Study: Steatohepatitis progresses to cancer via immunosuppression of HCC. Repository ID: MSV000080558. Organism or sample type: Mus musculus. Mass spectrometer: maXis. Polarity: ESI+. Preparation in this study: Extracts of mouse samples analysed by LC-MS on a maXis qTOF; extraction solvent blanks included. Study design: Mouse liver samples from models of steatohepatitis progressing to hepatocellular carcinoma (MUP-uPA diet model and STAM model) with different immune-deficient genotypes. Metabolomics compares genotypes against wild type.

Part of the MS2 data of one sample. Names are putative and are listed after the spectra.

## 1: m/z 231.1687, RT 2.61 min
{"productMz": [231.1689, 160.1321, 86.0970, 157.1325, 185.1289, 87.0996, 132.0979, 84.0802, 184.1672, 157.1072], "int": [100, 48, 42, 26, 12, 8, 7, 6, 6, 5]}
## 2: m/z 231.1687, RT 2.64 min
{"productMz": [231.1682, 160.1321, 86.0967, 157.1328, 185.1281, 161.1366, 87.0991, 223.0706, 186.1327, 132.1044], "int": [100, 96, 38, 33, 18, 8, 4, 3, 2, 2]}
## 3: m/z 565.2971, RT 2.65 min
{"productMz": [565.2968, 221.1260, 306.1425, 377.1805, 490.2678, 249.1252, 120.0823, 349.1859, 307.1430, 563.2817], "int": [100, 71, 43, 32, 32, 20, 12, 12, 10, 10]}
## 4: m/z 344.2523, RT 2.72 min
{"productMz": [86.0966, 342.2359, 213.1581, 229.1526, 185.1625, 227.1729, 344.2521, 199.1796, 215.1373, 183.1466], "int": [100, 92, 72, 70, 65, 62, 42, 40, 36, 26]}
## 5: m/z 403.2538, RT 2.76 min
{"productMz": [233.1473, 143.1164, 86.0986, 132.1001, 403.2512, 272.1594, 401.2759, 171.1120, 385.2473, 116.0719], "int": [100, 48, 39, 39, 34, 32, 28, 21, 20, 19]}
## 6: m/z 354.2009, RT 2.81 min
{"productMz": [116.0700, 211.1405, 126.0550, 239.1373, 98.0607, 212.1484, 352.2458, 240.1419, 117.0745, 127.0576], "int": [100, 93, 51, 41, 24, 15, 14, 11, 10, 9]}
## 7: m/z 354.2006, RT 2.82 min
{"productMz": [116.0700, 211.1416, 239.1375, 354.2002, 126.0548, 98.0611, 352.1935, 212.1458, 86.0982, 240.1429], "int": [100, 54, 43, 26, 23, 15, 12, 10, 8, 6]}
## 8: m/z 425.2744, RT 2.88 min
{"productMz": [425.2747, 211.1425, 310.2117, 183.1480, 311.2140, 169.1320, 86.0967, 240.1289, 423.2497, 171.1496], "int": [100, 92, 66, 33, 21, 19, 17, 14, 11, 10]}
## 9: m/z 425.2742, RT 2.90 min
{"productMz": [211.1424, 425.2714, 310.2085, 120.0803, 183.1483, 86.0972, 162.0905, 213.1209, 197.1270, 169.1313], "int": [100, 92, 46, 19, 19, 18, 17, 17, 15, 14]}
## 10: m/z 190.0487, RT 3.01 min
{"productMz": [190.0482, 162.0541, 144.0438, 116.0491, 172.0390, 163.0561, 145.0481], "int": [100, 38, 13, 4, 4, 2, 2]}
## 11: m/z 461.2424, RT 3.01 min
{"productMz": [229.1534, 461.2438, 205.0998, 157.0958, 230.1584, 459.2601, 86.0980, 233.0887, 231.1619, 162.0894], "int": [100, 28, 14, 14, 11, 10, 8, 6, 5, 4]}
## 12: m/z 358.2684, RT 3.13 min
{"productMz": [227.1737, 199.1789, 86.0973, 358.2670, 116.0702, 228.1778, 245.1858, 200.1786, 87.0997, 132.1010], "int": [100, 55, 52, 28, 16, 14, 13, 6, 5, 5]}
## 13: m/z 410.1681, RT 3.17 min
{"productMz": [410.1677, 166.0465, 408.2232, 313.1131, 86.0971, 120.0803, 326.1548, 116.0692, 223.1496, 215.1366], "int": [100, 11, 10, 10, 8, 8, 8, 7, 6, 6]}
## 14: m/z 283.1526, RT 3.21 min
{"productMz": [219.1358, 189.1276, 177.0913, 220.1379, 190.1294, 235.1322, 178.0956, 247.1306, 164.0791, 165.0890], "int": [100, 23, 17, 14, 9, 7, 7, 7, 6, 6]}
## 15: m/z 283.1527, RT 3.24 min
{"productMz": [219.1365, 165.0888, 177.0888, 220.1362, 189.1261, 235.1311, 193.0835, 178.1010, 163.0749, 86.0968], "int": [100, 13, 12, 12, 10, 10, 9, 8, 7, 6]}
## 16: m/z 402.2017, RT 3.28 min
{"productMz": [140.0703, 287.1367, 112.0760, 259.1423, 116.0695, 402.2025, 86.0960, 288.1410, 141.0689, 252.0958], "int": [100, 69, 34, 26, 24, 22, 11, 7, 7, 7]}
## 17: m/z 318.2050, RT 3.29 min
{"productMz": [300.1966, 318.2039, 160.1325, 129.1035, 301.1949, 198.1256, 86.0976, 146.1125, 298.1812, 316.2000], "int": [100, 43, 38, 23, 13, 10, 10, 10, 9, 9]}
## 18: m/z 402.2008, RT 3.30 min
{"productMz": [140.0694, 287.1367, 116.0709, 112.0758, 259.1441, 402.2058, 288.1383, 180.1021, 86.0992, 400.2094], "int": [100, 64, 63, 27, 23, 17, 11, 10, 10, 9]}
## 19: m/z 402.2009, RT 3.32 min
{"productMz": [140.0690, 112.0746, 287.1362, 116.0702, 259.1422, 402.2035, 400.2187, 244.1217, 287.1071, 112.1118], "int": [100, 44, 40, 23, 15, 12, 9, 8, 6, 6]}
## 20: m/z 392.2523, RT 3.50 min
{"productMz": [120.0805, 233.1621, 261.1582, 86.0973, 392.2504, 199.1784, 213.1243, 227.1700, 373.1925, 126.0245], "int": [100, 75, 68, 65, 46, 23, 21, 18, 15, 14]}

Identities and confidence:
1 (231.1687): Peaks explained: 160.1321 C8H18NO2+, 86.0970 C5H12N+. Ion C11H23N2O3+, likely [M+H]+ of C11H22N2O3; structure open. Likely class: Carboxylic acids and derivatives. Confidence 0.92.
Possible structures for C11H22N2O3 [M+H]+ (probability): 30% CCOC(=O)C(CC(C)C)NC(=O)C(C)N | 15% ethyl 2-[[(2S)-2-aminopropanoyl]amino]-3-methylpentanoate, CCOC(=O)C(NC(=O)C(C)N)C(C)CC | 55% something else
2 (231.1687): Ion C11H23N2O3+, likely [M+H]+ of C11H22N2O3; structure open. Likely class: Carboxylic acids and derivatives. Confidence 0.98.
Possible structures for C11H22N2O3 [M+H]+ (probability): 30% CCOC(=O)C(CC(C)C)NC(=O)C(C)N | 15% ethyl 2-[[(2S)-2-aminopropanoyl]amino]-3-methylpentanoate, CCOC(=O)C(NC(=O)C(C)N)C(C)CC | 55% something else
3 (565.2971): Ion C26H41N6O8+, likely [M+H]+ of C26H40N6O8; structure open. Likely class: Polypeptides.
4 (344.2523): Ion C17H34N3O4+, likely [M+H]+ of C17H33N3O4; structure open.
5 (403.2538): Ion C18H35N4O6+, likely [M+H]+ of C18H34N4O6; structure open.
6 (354.2009): Ion C17H28N3O5+, likely [M+H]+ of C17H27N3O5; structure open. Likely class: Carboxylic acids and derivatives. Confidence 0.94.
Possible structures for C17H27N3O5 [M+H]+ (probability): 12% CCC(C)C(NC(=O)C1CCCN1C=O)C(=O)N1CCCC1C(=O)O (in silico) | 6% CC(C)CC(NC(=O)C1CCCN1C=O)C(=O)N1CCCC1C(=O)O (in silico) | 82% something else
7 (354.2006): Ion C17H28N3O5+, likely [M+H]+ of C17H27N3O5; structure open. Likely class: Carboxylic acids and derivatives.
Possible structures for C17H27N3O5 [M+H]+ (probability): 12% CCC(C)C(NC(=O)C1CCCN1C=O)C(=O)N1CCCC1C(=O)O (in silico) | 6% CC(C)CC(NC(=O)C1CCCN1C=O)C(=O)N1CCCC1C(=O)O (in silico) | 82% something else
8 (425.2744): Ion C21H37N4O5+, likely [M+H]+ of C21H36N4O5; structure open.
Possible structures for C21H36N4O5 [M+H]+ (probability): 7% CC(C)CC(N)C(=O)N1CCCC1C(=O)NC(C(=O)N1CCCC1C(=O)O)C(C)C (in silico) | 5% CCC(C)C(N)C(=O)N1CCCC1C(=O)NC(C(=O)N1CCCC1C(=O)O)C(C)C (in silico) | 88% something else
9 (425.2742): Fragment formulas: 213.1209 C10H17N2O3+, 211.1424 C11H19N2O2+, 183.1483 C10H19N2O+, 162.0905 C10H12NO+, 120.0803 C8H10N+, 86.0972 C5H12N+. Ion C21H37N4O5+, likely [M+H]+ of C21H36N4O5; structure open. Confidence 0.94.
Possible structures for C21H36N4O5 [M+H]+ (probability): 9% CC(C)CC(N)C(=O)N1CCCC1C(=O)NC(C(=O)N1CCCC1C(=O)O)C(C)C (in silico) | 3% CCC(C)C(N)C(=O)N1CCCC1C(=O)NC(C(=O)N1CCCC1C(=O)O)C(C)C (in silico) | 88% something else
10 (190.0487): Level 3: C10H7NO3 | [M+H]+ | Kynurenic acid or isomer | O=C(O)c1cc(=O)c2ccccc2[nH]1. Compound class: Organoheterocyclic compounds > Quinolines and derivatives.
11 (461.2424): Ion C20H37N4O6S+, likely [M+H]+ of C20H36N4O6S; structure open. Likely class: Carboxylic acids and derivatives. Confidence 0.92.
Possible structures for C20H36N4O6S [M+H]+ (probability): 13% CCC(C)C(NC(=O)C1CCCN1C(=O)C(CCSC)NC(=O)C(N)C(C)O)C(=O)O (in silico) | 6% CSCCC(NC(=O)C(N)C(C)O)C(=O)N1CCCC1C(=O)NC(CC(C)C)C(=O)O (in silico) | 81% something else
12 (358.2684): Ion C18H36N3O4+, likely [M+H]+ of C18H35N3O4; structure open.
13 (410.1681): Ion C20H25N3NaO5+, likely [M+Na]+ of C20H25N3O5; structure open. Likely class: Carboxylic acids and derivatives. Another ion of the same compound would help confirm this. Confidence 0.90.
14 (283.1526): Ion C15H23O5+, likely [M+H]+ of C15H22O5; structure open. Confidence 0.94.
15 (283.1527): Ion C15H23O5+, likely [M+H]+ of C15H22O5; structure open.
16 (402.2017): Ion C21H28N3O5+, likely [M+H]+ of C21H27N3O5; structure open. Likely class: Polypeptides.
Possible structures for C21H27N3O5 [M+H]+ (probability): 23% CC(=O)N1CCCC1C(=O)NC(Cc1ccccc1)C(=O)N1CCCC1C(=O)O (in silico) | 77% something else
17 (318.2050): The ion is C19H28NO3+.
18 (402.2008): Ion C21H28N3O5+, likely [M+H]+ of C21H27N3O5; structure open. Likely class: Polypeptides. Confidence 0.95.
Possible structures for C21H27N3O5 [M+H]+ (probability): 23% CC(=O)N1CCCC1C(=O)NC(Cc1ccccc1)C(=O)N1CCCC1C(=O)O (in silico) | 77% something else
19 (402.2009): Ion C21H28N3O5+, likely [M+H]+ of C21H27N3O5; structure open. Likely class: Polypeptides. Confidence 0.93.
Possible structures for C21H27N3O5 [M+H]+ (probability): 20% CC(=O)N1CCCC1C(=O)NC(Cc1ccccc1)C(=O)N1CCCC1C(=O)O (in silico) | 80% something else
20 (392.2523): The ion is C21H34N3O4+. Confidence 0.91.
Possible structures for C21H33N3O4 [M+H]+ (probability): 5% Ile-Phe-Ile, CCC(C)C(N)C(=O)NC(Cc1ccccc1)C(=O)NC(C(=O)O)C(C)CC | 5% Ile-Phe-Leu, CCC(C)C(N)C(=O)NC(Cc1ccccc1)C(=O)NC(CC(C)C)C(=O)O | 4% Phe-Leu-Ile, CCC(C)C(NC(=O)C(CC(C)C)NC(=O)C(N)Cc1ccccc1)C(=O)O | 4% Leu-Phe-Ile, CCC(C)C(NC(=O)C(Cc1ccccc1)NC(=O)C(N)CC(C)C)C(=O)O | 4% Leu-Phe-Leu, CC(C)CC(N)C(=O)NC(Cc1ccccc1)C(=O)NC(CC(C)C)C(=O)O | 78% something else
